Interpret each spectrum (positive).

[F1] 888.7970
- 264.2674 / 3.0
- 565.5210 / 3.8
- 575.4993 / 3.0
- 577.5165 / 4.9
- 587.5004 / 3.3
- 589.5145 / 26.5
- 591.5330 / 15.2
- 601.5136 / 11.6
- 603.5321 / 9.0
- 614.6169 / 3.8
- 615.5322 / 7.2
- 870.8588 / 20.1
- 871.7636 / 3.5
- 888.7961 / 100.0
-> [M+NH4]+ of TG 53:3, C56H102O6 (rule-based lipid annotation). Elutes at 632 s.
Fragment ions: 264.2674: C18H34N+ | 565.5210: C36H69O4+ | 577.5165: C37H69O4+ | 587.5004: C38H67O4+ | 591.5330: C38H71O4+ | 603.5321: C39H71O4+ | 615.5322: C40H71O4+ | 888.7961: precursor

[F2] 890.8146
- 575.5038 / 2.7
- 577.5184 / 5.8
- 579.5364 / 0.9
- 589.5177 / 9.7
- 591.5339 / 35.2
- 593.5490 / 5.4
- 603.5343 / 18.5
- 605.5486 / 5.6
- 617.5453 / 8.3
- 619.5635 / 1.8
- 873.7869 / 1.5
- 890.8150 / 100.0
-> Level 3: TG 53:2 | C56H104O6 | [M+NH4]+. Elutes at 643 s.
Fragment ions: 575.5038: C37H67O4+ | 577.5184: C37H69O4+ | 589.5177: C38H69O4+ | 591.5339: C38H71O4+ | 593.5490: C38H73O4+ | 603.5343: C39H71O4+ | 605.5486: C39H73O4+ | 619.5635: C40H75O4+ | 873.7869: C56H105O6+ (NH3 lost) | 890.8150: precursor

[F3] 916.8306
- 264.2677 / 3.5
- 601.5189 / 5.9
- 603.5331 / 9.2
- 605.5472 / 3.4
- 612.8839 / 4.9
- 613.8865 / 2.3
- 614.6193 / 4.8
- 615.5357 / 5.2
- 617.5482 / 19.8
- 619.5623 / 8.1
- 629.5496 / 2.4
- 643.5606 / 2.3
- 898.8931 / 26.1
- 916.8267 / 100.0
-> Lipid: TG 55:3 (C58H106O6, [M+NH4]+). Elutes at 645 s.
Fragment ions: 264.2677: C18H34N+ | 601.5189: C39H69O4+ | 603.5331: C39H71O4+ | 605.5472: C39H73O4+ | 615.5357: C40H71O4+ | 617.5482: C40H73O4+ | 619.5623: C40H75O4+ | 629.5496: C41H73O4+ | 916.8267: precursor

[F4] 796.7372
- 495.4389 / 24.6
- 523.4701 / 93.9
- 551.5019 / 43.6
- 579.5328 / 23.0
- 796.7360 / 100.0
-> [M+NH4]+ of TG 46:0, C49H94O6 (rule-based lipid annotation). Elutes at 618 s.
Fragment ions: 495.4389: C31H59O4+ | 523.4701: C33H63O4+ | 551.5019: C35H67O4+ | 579.5328: C37H71O4+ | 796.7360: precursor

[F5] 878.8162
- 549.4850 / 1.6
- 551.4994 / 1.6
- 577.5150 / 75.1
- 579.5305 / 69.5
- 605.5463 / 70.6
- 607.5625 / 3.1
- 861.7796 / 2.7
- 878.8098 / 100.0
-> Lipid: TG 52:1 (C55H104O6, [M+NH4]+). Elutes at 647 s.
Fragment ions: 607.5625: C39H75O4+ | 878.8098: precursor

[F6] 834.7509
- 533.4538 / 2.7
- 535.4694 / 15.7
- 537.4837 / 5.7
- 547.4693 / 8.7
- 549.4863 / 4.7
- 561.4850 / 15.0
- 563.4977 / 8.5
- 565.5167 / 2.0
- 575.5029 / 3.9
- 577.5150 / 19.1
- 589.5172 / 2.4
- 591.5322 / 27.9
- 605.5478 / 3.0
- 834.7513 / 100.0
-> Level 3: TG 49:2 | C52H96O6 | [M+NH4]+. Elutes at 616 s.
Fragment ions: 533.4538: C34H61O4+ | 535.4694: C34H63O4+ | 547.4693: C35H63O4+ | 549.4863: C35H65O4+ | 561.4850: C36H65O4+ | 565.5167: C36H69O4+ | 575.5029: C37H67O4+ | 589.5172: C38H69O4+ | 591.5322: C38H71O4+ | 605.5478: C39H73O4+ | 834.7513: precursor

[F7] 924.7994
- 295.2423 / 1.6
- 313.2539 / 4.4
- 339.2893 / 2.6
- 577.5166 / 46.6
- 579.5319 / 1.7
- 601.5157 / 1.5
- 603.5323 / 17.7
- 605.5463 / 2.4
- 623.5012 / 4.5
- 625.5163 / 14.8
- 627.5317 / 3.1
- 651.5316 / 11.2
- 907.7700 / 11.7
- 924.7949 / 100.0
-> [M+NH4]+ of TG 56:6, C59H102O6 (rule-based lipid annotation). Elutes at 625 s.
Fragment ions: 313.2539: C22H33O+ | 339.2893: C21H39O3+ | 577.5166: C37H69O4+ | 603.5323: C39H71O4+ | 623.5012: C41H67O4+ | 625.5163: C41H69O4+ | 627.5317: C41H71O4+ | 651.5316: C43H71O4+ | 907.7700: C59H103O6+ (NH3 lost) | 924.7949: precursor

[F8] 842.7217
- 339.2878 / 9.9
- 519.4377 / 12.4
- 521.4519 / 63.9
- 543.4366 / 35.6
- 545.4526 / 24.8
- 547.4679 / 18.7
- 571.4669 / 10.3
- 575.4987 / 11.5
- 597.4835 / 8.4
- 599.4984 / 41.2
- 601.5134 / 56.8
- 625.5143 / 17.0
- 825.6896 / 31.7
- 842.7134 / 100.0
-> [M+NH4]+ of TG 50:5, C53H92O6 (rule-based lipid annotation). Elutes at 587 s.
Fragment ions: 339.2878: C21H39O3+ | 519.4377: C33H59O4+ | 842.7134: precursor

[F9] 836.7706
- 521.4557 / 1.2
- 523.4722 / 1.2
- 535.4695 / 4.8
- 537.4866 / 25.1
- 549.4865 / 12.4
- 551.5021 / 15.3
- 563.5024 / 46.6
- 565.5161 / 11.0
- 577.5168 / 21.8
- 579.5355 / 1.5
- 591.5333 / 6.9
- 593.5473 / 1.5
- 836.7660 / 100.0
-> Lipid: TG 49:1 (C52H98O6, [M+NH4]+). Sum composition; the individual chains are not resolved. Elutes at 626 s.
Fragment ions: 535.4695: C34H63O4+ | 537.4866: C34H65O4+ | 549.4865: C35H65O4+ | 551.5021: C35H67O4+ | 563.5024: C36H67O4+ | 565.5161: C36H69O4+ | 577.5168: C37H69O4+ | 591.5333: C38H71O4+ | 836.7660: precursor

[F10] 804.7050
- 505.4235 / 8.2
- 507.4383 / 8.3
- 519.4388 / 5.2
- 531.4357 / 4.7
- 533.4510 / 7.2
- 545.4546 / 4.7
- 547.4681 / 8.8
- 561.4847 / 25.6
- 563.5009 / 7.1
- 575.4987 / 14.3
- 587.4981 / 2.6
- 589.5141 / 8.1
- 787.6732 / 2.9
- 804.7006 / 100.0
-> Level 3: TG 47:3 | C50H90O6 | [M+NH4]+. Elutes at 586 s.
Fragment ions: 505.4235: C32H57O4+ | 507.4383: C32H59O4+ | 519.4388: C33H59O4+ | 545.4546: C35H61O4+ | 561.4847: C36H65O4+ | 563.5009: C36H67O4+ | 804.7006: precursor

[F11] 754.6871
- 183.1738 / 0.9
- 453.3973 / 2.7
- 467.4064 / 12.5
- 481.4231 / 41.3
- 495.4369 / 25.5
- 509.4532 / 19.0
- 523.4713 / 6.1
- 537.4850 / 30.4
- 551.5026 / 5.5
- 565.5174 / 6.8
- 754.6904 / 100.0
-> Level 3: TG 43:0 | C46H88O6 | [M+NH4]+. Elutes at 593 s.
Fragment ions: 467.4064: C29H55O4+ | 481.4231: C30H57O4+ | 509.4532: C32H61O4+ | 523.4713: C33H63O4+ | 537.4850: C34H65O4+ | 551.5026: C35H67O4+ | 565.5174: C36H69O4+ | 754.6904: precursor

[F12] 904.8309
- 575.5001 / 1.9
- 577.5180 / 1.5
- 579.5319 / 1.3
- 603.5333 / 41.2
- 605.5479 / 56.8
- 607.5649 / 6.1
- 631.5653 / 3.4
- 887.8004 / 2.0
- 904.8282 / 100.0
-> Level 3: TG 54:2 | C57H106O6 | [M+NH4]+. Only the total of carbons and double bonds is known. Elutes at 650 s.
Fragment ions: 603.5333: C39H71O4+ | 605.5479: C39H73O4+ | 607.5649: C39H75O4+ | 631.5653: C41H75O4+ | 904.8282: precursor

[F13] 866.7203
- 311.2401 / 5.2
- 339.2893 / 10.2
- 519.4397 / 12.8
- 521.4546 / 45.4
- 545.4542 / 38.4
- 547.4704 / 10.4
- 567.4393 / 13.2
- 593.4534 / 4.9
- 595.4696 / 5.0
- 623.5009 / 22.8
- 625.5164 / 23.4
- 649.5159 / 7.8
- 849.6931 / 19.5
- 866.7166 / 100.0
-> [M+NH4]+ of TG 52:7, C55H92O6 (rule-based lipid annotation). Elutes at 584 s.
Fragment ions: 339.2893: C21H39O3+ | 519.4397: C33H59O4+ | 521.4546: C33H61O4+ | 545.4542: C35H61O4+ | 547.4704: C35H63O4+ | 567.4393: C37H59O4+ | 593.4534: C39H61O4+ | 595.4696: C39H63O4+ | 623.5009: C41H67O4+ | 625.5164: C41H69O4+ | 649.5159: C43H69O4+ | 849.6931: C55H93O6+ (NH3 lost) | 866.7166: precursor

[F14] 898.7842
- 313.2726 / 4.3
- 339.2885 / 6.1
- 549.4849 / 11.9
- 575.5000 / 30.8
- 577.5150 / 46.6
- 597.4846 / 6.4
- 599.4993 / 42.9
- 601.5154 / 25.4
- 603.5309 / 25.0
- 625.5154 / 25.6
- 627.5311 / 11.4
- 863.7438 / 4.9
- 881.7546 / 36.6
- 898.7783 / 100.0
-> triacylglycerol; TG 54:5; C57H100O6; [M+NH4]+. Elutes at 616 s.
Fragment ions: 313.2726: C19H37O3+ | 339.2885: C21H39O3+ | 549.4849: C35H65O4+ | 575.5000: C37H67O4+ | 597.4846: C39H65O4+ | 601.5154: C39H69O4+ | 603.5309: C39H71O4+ | 625.5154: C41H69O4+ | 627.5311: C41H71O4+ | 863.7438: C57H99O5+ (H2O + NH3 lost) | 881.7546: C57H101O6+ (NH3 lost) | 898.7783: precursor

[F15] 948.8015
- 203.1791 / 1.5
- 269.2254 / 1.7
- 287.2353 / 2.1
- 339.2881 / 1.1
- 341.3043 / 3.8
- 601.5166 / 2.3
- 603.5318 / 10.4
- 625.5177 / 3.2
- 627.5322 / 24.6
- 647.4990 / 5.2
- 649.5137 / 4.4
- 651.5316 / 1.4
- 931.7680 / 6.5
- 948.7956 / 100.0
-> [M+NH4]+ of TG 58:8, C61H102O6 (rule-based lipid annotation). Only the total of carbons and double bonds is known. Elutes at 620 s.
Fragment ions: 203.1791: C15H23+ | 269.2254: C20H29+ | 287.2353: C20H31O+ | 339.2881: C21H39O3+ | 341.3043: C21H41O3+ | 601.5166: C39H69O4+ | 603.5318: C39H71O4+ | 625.5177: C41H69O4+ | 627.5322: C41H71O4+ | 651.5316: C43H71O4+ | 948.7956: precursor

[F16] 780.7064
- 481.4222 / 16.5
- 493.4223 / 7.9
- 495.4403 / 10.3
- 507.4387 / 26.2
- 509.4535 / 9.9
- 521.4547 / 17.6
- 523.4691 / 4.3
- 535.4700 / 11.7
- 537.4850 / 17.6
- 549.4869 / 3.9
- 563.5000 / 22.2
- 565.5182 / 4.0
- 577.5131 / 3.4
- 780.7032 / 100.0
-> Lipid: TG 45:1 (C48H90O6, [M+NH4]+). Elutes at 595 s.
Fragment ions: 481.4222: C30H57O4+ | 493.4223: C31H57O4+ | 495.4403: C31H59O4+ | 507.4387: C32H59O4+ | 509.4535: C32H61O4+ | 521.4547: C33H61O4+ | 523.4691: C33H63O4+ | 535.4700: C34H63O4+ | 537.4850: C34H65O4+ | 549.4869: C35H65O4+ | 563.5000: C36H67O4+ | 565.5182: C36H69O4+ | 780.7032: precursor

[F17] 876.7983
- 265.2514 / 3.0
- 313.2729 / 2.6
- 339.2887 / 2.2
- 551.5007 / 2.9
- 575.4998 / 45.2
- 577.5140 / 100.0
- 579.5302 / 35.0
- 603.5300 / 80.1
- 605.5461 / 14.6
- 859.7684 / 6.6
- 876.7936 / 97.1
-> Lipid: TG 52:2 (C55H102O6, [M+NH4]+). Only the total of carbons and double bonds is known. Elutes at 636 s.
Fragment ions: 575.4998: C37H67O4+ | 876.7936: precursor

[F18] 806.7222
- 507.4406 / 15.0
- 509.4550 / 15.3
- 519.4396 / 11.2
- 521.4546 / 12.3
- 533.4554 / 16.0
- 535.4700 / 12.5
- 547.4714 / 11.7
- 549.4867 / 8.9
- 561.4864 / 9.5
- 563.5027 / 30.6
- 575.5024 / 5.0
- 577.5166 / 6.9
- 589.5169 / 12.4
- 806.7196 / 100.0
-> Level 3: TG 47:2 | C50H92O6 | [M+NH4]+. Elutes at 598 s.
Fragment ions: 507.4406: C32H59O4+ | 509.4550: C32H61O4+ | 519.4396: C33H59O4+ | 521.4546: C33H61O4+ | 533.4554: C34H61O4+ | 535.4700: C34H63O4+ | 547.4714: C35H63O4+ | 549.4867: C35H65O4+ | 561.4864: C36H65O4+ | 563.5027: C36H67O4+ | 575.5024: C37H67O4+ | 577.5166: C37H69O4+ | 589.5169: C38H69O4+ | 806.7196: precursor

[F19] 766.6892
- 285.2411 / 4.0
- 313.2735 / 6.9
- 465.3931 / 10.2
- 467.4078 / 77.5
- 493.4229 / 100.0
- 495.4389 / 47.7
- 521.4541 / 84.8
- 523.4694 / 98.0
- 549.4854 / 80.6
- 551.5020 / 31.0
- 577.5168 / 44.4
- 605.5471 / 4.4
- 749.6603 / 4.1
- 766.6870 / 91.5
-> Lipid: TG 44:1 (C47H88O6, [M+NH4]+). Elutes at 588 s.
Fragment ions: 313.2735: C19H37O3+ | 465.3931: C29H53O4+ | 467.4078: C29H55O4+ | 493.4229: C31H57O4+ | 495.4389: C31H59O4+ | 521.4541: C33H61O4+ | 523.4694: C33H63O4+ | 549.4854: C35H65O4+ | 551.5020: C35H67O4+ | 577.5168: C37H69O4+ | 605.5471: C39H73O4+ | 766.6870: precursor

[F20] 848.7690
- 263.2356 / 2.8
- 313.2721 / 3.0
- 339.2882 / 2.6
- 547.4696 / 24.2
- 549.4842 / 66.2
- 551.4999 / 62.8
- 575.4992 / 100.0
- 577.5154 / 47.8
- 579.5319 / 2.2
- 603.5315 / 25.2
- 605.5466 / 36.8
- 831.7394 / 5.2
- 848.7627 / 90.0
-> Lipid: TG 50:2 (C53H98O6, [M+NH4]+). Elutes at 622 s.
Fragment ions: 547.4696: C35H63O4+ | 549.4842: C35H65O4+ | 551.4999: C35H67O4+ | 577.5154: C37H69O4+ | 603.5315: C39H71O4+ | 605.5466: C39H73O4+ | 831.7394: C53H99O6+ (NH3 lost) | 848.7627: precursor

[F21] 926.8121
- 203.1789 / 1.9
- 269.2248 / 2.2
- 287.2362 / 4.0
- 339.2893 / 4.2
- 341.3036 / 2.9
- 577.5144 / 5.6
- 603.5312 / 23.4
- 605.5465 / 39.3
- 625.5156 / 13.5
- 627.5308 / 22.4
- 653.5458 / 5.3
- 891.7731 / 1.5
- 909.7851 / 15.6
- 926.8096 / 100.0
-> [M+NH4]+ of TG 56:5, C59H104O6 (rule-based lipid annotation). Only the total of carbons and double bonds is known. Elutes at 632 s.
Fragment ions: 203.1789: C15H23+ | 269.2248: C20H29+ | 287.2362: C20H31O+ | 339.2893: C21H39O3+ | 341.3036: C21H41O3+ | 603.5312: C39H71O4+ | 605.5465: C39H73O4+ | 625.5156: C41H69O4+ | 627.5308: C41H71O4+ | 909.7851: C59H105O6+ (NH3 lost) | 926.8096: precursor

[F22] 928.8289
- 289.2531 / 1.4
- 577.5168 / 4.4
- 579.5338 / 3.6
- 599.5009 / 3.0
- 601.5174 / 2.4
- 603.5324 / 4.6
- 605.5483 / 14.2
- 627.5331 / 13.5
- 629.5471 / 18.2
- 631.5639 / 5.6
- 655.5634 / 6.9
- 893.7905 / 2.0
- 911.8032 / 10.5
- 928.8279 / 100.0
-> triacylglycerol; TG 56:4; C59H106O6; [M+NH4]+. Elutes at 640 s.
Fragment ions: 289.2531: C20H33O+ | 577.5168: C37H69O4+ | 579.5338: C37H71O4+ | 599.5009: C39H67O4+ | 601.5174: C39H69O4+ | 603.5324: C39H71O4+ | 605.5483: C39H73O4+ | 627.5331: C41H71O4+ | 629.5471: C41H73O4+ | 631.5639: C41H75O4+ | 655.5634: C43H75O4+ | 893.7905: C59H105O5+ (H2O + NH3 lost) | 911.8032: C59H107O6+ (NH3 lost) | 928.8279: precursor

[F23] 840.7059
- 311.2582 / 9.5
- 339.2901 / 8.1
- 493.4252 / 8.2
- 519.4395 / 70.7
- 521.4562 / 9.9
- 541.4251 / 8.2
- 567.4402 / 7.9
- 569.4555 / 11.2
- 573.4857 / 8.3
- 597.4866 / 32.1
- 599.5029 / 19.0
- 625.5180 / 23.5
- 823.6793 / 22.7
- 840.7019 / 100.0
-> [M+NH4]+ of TG 50:6, C53H90O6 (rule-based lipid annotation). Only the total of carbons and double bonds is known. Elutes at 578 s.
Fragment ions: 311.2582: C19H35O3+ | 339.2901: C21H39O3+ | 493.4252: C31H57O4+ | 519.4395: C33H59O4+ | 521.4562: C33H61O4+ | 541.4251: C35H57O4+ | 567.4402: C37H59O4+ | 569.4555: C37H61O4+ | 573.4857: C37H65O4+ | 597.4866: C39H65O4+ | 599.5029: C39H67O4+ | 625.5180: C41H69O4+ | 823.6793: C53H91O6+ (NH3 lost) | 840.7019: precursor

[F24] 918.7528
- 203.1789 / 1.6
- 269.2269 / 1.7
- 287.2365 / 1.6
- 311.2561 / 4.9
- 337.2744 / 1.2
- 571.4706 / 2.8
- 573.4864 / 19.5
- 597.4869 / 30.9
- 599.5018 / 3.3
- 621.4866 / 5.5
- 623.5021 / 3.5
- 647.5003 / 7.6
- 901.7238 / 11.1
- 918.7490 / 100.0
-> Level 3: TG 56:9 | C59H96O6 | [M+NH4]+. Sum composition; the individual chains are not resolved. Elutes at 589 s.
Fragment ions: 203.1789: C15H23+ | 269.2269: C20H29+ | 287.2365: C20H31O+ | 311.2561: C19H35O3+ | 571.4706: C37H63O4+ | 573.4864: C37H65O4+ | 597.4869: C39H65O4+ | 599.5018: C39H67O4+ | 621.4866: C41H65O4+ | 623.5021: C41H67O4+ | 647.5003: C43H67O4+ | 901.7238: C59H97O6+ (NH3 lost) | 918.7490: precursor

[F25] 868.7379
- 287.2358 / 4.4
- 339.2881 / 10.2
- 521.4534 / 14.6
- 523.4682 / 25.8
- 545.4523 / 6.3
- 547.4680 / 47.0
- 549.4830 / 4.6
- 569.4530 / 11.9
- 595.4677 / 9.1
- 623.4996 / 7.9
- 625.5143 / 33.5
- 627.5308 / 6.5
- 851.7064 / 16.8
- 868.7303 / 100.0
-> Lipid: TG 52:6 (C55H94O6, [M+NH4]+). Sum composition; the individual chains are not resolved. Elutes at 596 s.
Fragment ions: 287.2358: C20H31O+ | 339.2881: C21H39O3+ | 521.4534: C33H61O4+ | 569.4530: C37H61O4+ | 623.4996: C41H67O4+ | 627.5308: C41H71O4+ | 868.7303: precursor

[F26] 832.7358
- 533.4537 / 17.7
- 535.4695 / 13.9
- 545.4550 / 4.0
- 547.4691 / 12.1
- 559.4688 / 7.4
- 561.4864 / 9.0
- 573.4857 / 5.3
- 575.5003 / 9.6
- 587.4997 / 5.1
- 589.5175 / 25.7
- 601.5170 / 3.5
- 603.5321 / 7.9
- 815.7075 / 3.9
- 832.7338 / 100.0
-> Level 3: TG 49:3 | C52H94O6 | [M+NH4]+. Elutes at 601 s.
Fragment ions: 533.4537: C34H61O4+ | 535.4695: C34H63O4+ | 545.4550: C35H61O4+ | 547.4691: C35H63O4+ | 559.4688: C36H63O4+ | 561.4864: C36H65O4+ | 573.4857: C37H65O4+ | 575.5003: C37H67O4+ | 587.4997: C38H67O4+ | 589.5175: C38H69O4+ | 601.5170: C39H69O4+ | 603.5321: C39H71O4+ | 815.7075: C52H95O6+ (NH3 lost) | 832.7338: precursor

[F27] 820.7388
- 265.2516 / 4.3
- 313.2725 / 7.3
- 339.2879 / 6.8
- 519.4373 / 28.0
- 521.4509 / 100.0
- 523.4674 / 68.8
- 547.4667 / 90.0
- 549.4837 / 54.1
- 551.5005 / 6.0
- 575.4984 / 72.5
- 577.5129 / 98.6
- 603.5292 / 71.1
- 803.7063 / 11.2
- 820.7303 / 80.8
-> triacylglycerol; TG 48:2; C51H94O6; [M+NH4]+. Elutes at 606 s.
Fragment ions: 265.2516: C18H33O+ | 313.2725: C19H37O3+ | 339.2879: C21H39O3+ | 551.5005: C35H67O4+ | 820.7303: precursor

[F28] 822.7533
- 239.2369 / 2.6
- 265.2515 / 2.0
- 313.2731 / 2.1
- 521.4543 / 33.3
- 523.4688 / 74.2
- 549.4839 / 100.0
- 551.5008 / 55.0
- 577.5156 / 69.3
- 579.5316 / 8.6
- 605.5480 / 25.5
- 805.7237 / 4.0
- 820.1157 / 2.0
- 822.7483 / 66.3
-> Lipid: TG 48:1 (C51H96O6, [M+NH4]+). Elutes at 619 s.
Fragment ions: 521.4543: C33H61O4+ | 523.4688: C33H63O4+ | 551.5008: C35H67O4+ | 577.5156: C37H69O4+ | 579.5316: C37H71O4+ | 605.5480: C39H73O4+ | 822.7483: precursor

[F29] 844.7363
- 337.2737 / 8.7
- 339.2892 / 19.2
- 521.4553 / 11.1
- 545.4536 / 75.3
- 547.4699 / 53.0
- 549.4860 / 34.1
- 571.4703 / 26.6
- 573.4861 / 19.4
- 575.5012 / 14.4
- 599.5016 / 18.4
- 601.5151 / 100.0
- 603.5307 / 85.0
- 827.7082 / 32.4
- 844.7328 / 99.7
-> Level 3: TG 50:4 | C53H94O6 | [M+NH4]+. Elutes at 598 s.
Fragment ions: 337.2737: C21H37O3+ | 339.2892: C21H39O3+ | 521.4553: C33H61O4+ | 545.4536: C35H61O4+ | 547.4699: C35H63O4+ | 549.4860: C35H65O4+ | 571.4703: C37H63O4+ | 573.4861: C37H65O4+ | 575.5012: C37H67O4+ | 599.5016: C39H67O4+ | 827.7082: C53H95O6+ (NH3 lost) | 844.7328: precursor

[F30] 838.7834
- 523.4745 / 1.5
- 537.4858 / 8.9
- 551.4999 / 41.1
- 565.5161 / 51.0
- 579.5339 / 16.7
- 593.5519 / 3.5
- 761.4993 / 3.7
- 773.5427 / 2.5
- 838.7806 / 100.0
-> [M+NH4]+ of TG 49:0, C52H100O6 (rule-based lipid annotation). Elutes at 640 s.
Fragment ions: 537.4858: C34H65O4+ | 551.4999: C35H67O4+ | 565.5161: C36H69O4+ | 579.5339: C37H71O4+ | 593.5519: C38H73O4+ | 838.7806: precursor

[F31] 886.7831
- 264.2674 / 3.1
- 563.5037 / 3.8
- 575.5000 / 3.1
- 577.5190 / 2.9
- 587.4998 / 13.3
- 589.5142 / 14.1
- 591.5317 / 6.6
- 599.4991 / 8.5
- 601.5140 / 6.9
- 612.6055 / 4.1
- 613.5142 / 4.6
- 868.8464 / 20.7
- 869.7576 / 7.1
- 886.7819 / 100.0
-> Level 3: TG 53:4 | C56H100O6 | [M+NH4]+. Elutes at 619 s.
Fragment ions: 264.2674: C18H34N+ | 563.5037: C36H67O4+ | 575.5000: C37H67O4+ | 577.5190: C37H69O4+ | 587.4998: C38H67O4+ | 591.5317: C38H71O4+ | 612.6055: C42H78NO+ | 869.7576: C56H101O6+ (NH3 lost) | 886.7819: precursor

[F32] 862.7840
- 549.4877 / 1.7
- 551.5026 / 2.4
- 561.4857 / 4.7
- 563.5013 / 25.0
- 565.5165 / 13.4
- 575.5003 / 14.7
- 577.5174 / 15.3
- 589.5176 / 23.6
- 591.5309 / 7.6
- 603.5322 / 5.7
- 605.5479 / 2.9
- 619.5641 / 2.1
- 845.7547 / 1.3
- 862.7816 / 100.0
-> Level 3: TG 51:2 | C54H100O6 | [M+NH4]+. Elutes at 629 s.
Fragment ions: 549.4877: C35H65O4+ | 551.5026: C35H67O4+ | 561.4857: C36H65O4+ | 563.5013: C36H67O4+ | 565.5165: C36H69O4+ | 575.5003: C37H67O4+ | 577.5174: C37H69O4+ | 589.5176: C38H69O4+ | 591.5309: C38H71O4+ | 603.5322: C39H71O4+ | 605.5479: C39H73O4+ | 619.5641: C40H75O4+ | 845.7547: C54H101O6+ (NH3 lost) | 862.7816: precursor

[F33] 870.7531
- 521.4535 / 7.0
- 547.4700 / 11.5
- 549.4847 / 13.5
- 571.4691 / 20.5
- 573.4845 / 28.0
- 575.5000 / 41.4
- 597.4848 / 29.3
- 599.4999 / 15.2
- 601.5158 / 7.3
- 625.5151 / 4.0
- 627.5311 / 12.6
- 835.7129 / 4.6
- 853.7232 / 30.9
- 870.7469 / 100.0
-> Level 3: TG 52:5 | C55H96O6 | [M+NH4]+. Elutes at 601 s.
Fragment ions: 521.4535: C33H61O4+ | 547.4700: C35H63O4+ | 549.4847: C35H65O4+ | 571.4691: C37H63O4+ | 573.4845: C37H65O4+ | 575.5000: C37H67O4+ | 597.4848: C39H65O4+ | 599.4999: C39H67O4+ | 601.5158: C39H69O4+ | 625.5151: C41H69O4+ | 627.5311: C41H71O4+ | 835.7129: C55H95O5+ (H2O + NH3 lost) | 853.7232: C55H97O6+ (NH3 lost) | 870.7469: precursor

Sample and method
Organism: Homo sapiens
Study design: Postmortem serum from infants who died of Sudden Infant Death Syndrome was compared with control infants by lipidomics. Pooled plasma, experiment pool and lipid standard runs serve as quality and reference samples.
Clinical group: control (non-SIDS death)
Method: positive mode
Material: postmortem serum
Study: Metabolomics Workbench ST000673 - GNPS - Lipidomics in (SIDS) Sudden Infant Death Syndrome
